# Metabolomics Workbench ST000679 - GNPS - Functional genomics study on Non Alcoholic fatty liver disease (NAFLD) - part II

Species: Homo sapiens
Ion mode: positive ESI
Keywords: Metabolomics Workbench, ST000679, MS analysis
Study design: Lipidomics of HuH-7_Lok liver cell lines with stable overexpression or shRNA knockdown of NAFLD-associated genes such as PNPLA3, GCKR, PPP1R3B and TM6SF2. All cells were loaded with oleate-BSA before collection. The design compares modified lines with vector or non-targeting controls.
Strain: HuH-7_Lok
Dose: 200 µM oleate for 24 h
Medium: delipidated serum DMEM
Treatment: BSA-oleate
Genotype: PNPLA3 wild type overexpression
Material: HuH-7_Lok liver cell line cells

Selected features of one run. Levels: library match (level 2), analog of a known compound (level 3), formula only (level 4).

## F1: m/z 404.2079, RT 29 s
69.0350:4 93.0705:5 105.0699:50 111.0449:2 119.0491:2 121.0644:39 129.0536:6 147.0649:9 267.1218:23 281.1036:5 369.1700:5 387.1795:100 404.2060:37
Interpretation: C22H30NO6+; most likely C22H26O6 as [M+NH4]+. No structure assigned.
Ranked candidates for C22H26O6 [M+NH4]+: Cc1ccc(C2OC3COC(c4ccc(C)cc4)OC3C(C(O)CO)O2)cc1 (47%); Cc1cccc(C2OC3COC(c4cccc(C)c4)OC3C(C(O)CO)O2)c1 (6%); Cc1ccccc1C1OC2COC(c3ccccc3C)OC2C(C(O)CO)O1 (5%); Cc1ccc(C2OCC(C3OC(c4ccc(C)cc4)OC3C(O)CO)O2)cc1 (4%); none of these (38%)
Peak assignments: 93.0705 C7H9+; 105.0699 C8H9+; 121.0644 C8H9O+; 147.0649 C6H11O4+; 267.1218 C14H19O5+; 369.1700 C22H25O5+; 387.1795 C22H27O6+; 404.2060 precursor

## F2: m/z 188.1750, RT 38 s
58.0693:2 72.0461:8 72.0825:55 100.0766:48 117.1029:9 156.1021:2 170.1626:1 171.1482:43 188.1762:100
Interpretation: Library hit: N1-Acetylspermidine; C9H21N3O; [M+H]+; CC(=O)NCCCNCCCCN.
Peak assignments: 100.0766 C5H10NO+ (*CCCNC(C)=O); 117.1029 C5H13N2O+ (*NCCCNC(C)=O); 171.1482 C9H19N2O+; 188.1762 precursor

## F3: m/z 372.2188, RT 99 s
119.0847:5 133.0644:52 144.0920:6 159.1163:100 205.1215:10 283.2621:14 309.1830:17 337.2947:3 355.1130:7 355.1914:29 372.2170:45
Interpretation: C22H30NO4+; most likely C22H26O4 as [M+NH4]+. No structure assigned.
Peak assignments: 119.0847 C9H11+; 133.0644 C9H9O+; 159.1163 C12H15+; 205.1215 C13H17O2+; 355.1914 C22H27O4+; 372.2170 precursor

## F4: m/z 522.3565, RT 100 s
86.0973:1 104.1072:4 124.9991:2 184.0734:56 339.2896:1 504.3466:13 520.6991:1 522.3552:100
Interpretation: lysophosphatidylcholine; LPC 18:1; C26H52NO7P; [M+H]+. Double-bond position and branching are not determined.
Peak assignments: 104.1072 C5H14NO+; 124.9991 C2H6O4P+; 184.0734 C5H15NO4P+; 504.3466 C26H51NO6P+; 522.3552 precursor

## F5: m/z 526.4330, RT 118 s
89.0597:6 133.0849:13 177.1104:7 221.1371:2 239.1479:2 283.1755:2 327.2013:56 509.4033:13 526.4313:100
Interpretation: C27H60NO8+; most likely C27H56O8 as [M+NH4]+. No structure assigned.
Peak assignments: 283.1755 C12H27O7+; 327.2013 C14H31O8+; 509.4033 C27H57O8+; 526.4313 precursor

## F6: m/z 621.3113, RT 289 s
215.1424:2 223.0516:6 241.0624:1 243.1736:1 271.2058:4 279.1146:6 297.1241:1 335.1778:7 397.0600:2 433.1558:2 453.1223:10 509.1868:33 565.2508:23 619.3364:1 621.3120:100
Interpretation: C33H51O7P2+; most likely C33H50O7P2 as [M+H]+. No structure assigned.
Ranked candidates for C33H50O7P2 [M+H]+: CC(C)(C)c1ccc(OP2OCC3(CO2)COP(=O)(Oc2ccc(C(C)(C)C)cc2C(C)(C)C)OC3)c(C(C)(C)C)c1 (30%); CC(C)(C)c1ccc(OP2(=O)OCC3(CO2)COP(=O)(c2ccc(C(C)(C)C)cc2C(C)(C)C)OC3)c(C(C)(C)C)c1 (in silico) (4%); none of these (66%)
Peak assignments: 215.1424 C15H19O+; 223.0516 C11H12O3P+; 271.2058 C19H27O+; 279.1146 C15H20O3P+; 397.0600 C17H19O7P2+; 433.1558 C19H31O7P2+; 453.1223 C21H27O7P2+; 509.1868 C25H35O7P2+; 565.2508 C29H43O7P2+; 621.3120 precursor

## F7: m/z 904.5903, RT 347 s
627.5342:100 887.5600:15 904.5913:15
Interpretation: C47H87NO13P+; most likely C47H83O13P as [M+NH4]+. No structure assigned. Class: Glycerophospholipids.
Peak assignments: 627.5342 C41H71O4+; 887.5600 C47H84O13P+; 904.5913 precursor

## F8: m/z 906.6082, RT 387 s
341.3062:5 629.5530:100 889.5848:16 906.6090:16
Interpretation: Ion formula C47H89NO13P+; adduct and structure open. Class: Glycerophospholipids.
Peak assignments: 341.3062 C21H41O3+; 889.5848 C47H86O13P+; 906.6090 precursor

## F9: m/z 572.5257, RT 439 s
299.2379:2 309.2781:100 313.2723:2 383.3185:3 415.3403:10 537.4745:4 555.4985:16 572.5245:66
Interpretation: C34H70NO5+; most likely C34H66O5 as [M+NH4]+. No structure assigned.
Ranked candidates for C34H66O5 [M+NH4]+: CCCCCCCCC=CCCCCCCCC(=O)OCCOCCOCCOCCCCCCCCCC (in silico) (20%); none of these (80%)
Peak assignments: 309.2781 C20H37O2+; 415.3403 C24H47O5+; 555.4985 C34H67O5+; 572.5245 precursor

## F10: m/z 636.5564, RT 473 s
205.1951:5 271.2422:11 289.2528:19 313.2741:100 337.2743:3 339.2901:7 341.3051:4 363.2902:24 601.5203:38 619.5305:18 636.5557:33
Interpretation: Head-group and chain ions give diacylglycerol: DG 16:0_20:3, C39H70O5, [M+NH4]+.
Peak assignments: 205.1951 C15H25+; 271.2422 C20H31+; 289.2528 C20H33O+; 313.2741 C19H37O3+; 339.2901 C21H39O3+; 363.2902 C23H39O3+; 601.5203 C39H69O4+; 619.5305 C39H71O5+; 636.5557 precursor

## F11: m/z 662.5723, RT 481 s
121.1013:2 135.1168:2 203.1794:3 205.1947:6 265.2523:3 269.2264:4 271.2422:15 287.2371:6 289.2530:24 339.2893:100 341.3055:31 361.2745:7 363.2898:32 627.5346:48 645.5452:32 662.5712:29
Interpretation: Lipid: DG 18:1_20:3 (C41H72O5, [M+NH4]+). Chain lengths come from the fragments; sn-positions and double-bond positions are open.
Peak assignments: 205.1947 C15H25+; 271.2422 C20H31+; 287.2371 C20H31O+; 289.2530 C20H33O+; 339.2893 C21H39O3+; 341.3055 C21H41O3+; 361.2745 C23H37O3+; 363.2898 C23H39O3+; 627.5346 C41H71O4+; 645.5452 C41H73O5+; 662.5712 precursor

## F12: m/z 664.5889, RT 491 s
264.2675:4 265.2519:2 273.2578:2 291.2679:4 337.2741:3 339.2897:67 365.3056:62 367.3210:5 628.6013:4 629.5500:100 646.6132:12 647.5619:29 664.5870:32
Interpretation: [M+NH4]+ of DG 18:1_20:2, C41H74O5 (rule-based lipid annotation).
Peak assignments: 291.2679 C20H35O+; 339.2897 C21H39O3+; 365.3056 C23H41O3+; 367.3210 C23H43O3+; 629.5500 C41H73O4+; 647.5619 C41H75O5+; 664.5870 precursor

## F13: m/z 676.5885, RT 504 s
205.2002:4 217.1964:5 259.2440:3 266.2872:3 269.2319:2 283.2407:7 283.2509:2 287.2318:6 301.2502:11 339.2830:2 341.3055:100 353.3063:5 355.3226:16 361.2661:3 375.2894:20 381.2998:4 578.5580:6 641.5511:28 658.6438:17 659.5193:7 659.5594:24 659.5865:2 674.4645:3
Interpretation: Head-group and chain ions give diacylglycerol: DG 18:0_21:4, C42H74O5, [M+NH4]+.
Peak assignments: 283.2407 C21H31+; 341.3055 C21H41O3+; 353.3063 C22H41O3+; 375.2894 C24H39O3+; 381.2998 C23H41O4+; 641.5511 C42H73O4+; 659.5594 C42H75O5+

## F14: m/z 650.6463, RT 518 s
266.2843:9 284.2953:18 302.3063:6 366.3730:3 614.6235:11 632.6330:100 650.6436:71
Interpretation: Ion formula C42H84NO3+; adduct and structure open.
Peak assignments: 266.2843 C18H36N+; 284.2953 C18H38NO+; 302.3063 C18H40NO2+; 614.6235 C42H80NO+; 632.6330 C42H82NO2+; 650.6436 precursor

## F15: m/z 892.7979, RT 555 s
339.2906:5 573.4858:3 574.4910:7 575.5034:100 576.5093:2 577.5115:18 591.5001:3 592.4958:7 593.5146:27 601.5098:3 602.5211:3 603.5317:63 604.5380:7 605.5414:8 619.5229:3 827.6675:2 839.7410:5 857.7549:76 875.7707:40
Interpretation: C55H106NO7+; most likely C55H102O7 as [M+NH4]+. No structure assigned. Class: Glycerolipids.
Peak assignments: 339.2906 C21H39O3+; 575.5034 C37H67O4+; 592.4958 C36H66NO5+; 593.5146 C37H69O5+; 603.5317 C39H71O4+; 857.7549 C55H101O6+; 875.7707 C55H103O7+

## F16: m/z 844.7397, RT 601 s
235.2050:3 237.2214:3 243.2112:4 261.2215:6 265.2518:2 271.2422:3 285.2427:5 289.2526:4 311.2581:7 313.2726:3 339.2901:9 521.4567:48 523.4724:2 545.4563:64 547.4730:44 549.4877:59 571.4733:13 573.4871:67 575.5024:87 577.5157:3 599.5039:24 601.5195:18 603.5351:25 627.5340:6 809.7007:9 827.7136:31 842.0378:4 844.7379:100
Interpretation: triacylglycerol; TG 50:4; C53H94O6; [M+NH4]+.
Peak assignments: 243.2112 C18H27+; 261.2215 C18H29O+; 285.2427 C17H33O3+; 289.2526 C20H33O+; 311.2581 C19H35O3+; 339.2901 C21H39O3+; 521.4567 C33H61O4+; 545.4563 C35H61O4+; 547.4730 C35H63O4+; 549.4877 C35H65O4+; 571.4733 C37H63O4+; 573.4871 C37H65O4+; 575.5024 C37H67O4+; 599.5039 C39H67O4+; 601.5195 C39H69O4+; 603.5351 C39H71O4+; 627.5340 C41H71O4+; 809.7007 C53H93O5+; 827.7136 C53H95O6+; 844.7379 precursor

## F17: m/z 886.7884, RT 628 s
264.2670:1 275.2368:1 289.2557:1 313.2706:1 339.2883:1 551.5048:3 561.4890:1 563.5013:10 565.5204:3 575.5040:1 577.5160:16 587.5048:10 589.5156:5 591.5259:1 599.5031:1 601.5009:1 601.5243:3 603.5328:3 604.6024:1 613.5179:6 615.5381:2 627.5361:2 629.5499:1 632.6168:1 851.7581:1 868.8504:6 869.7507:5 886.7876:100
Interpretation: Ion formula C56H104NO6+; adduct and structure open. Class: Glycerolipids.
Peak assignments: 264.2670 C18H34N+; 275.2368 C19H31O+; 339.2883 C21H39O3+; 551.5048 C35H67O4+; 561.4890 C36H65O4+; 563.5013 C36H67O4+; 565.5204 C36H69O4+; 575.5040 C37H67O4+; 577.5160 C37H69O4+; 587.5048 C38H67O4+; 589.5156 C38H69O4+; 599.5031 C39H67O4+; 603.5328 C39H71O4+; 604.6024 C40H78NO2+; 613.5179 C40H69O4+; 615.5381 C40H71O4+; 627.5361 C41H71O4+; 629.5499 C41H73O4+; 886.7876 precursor
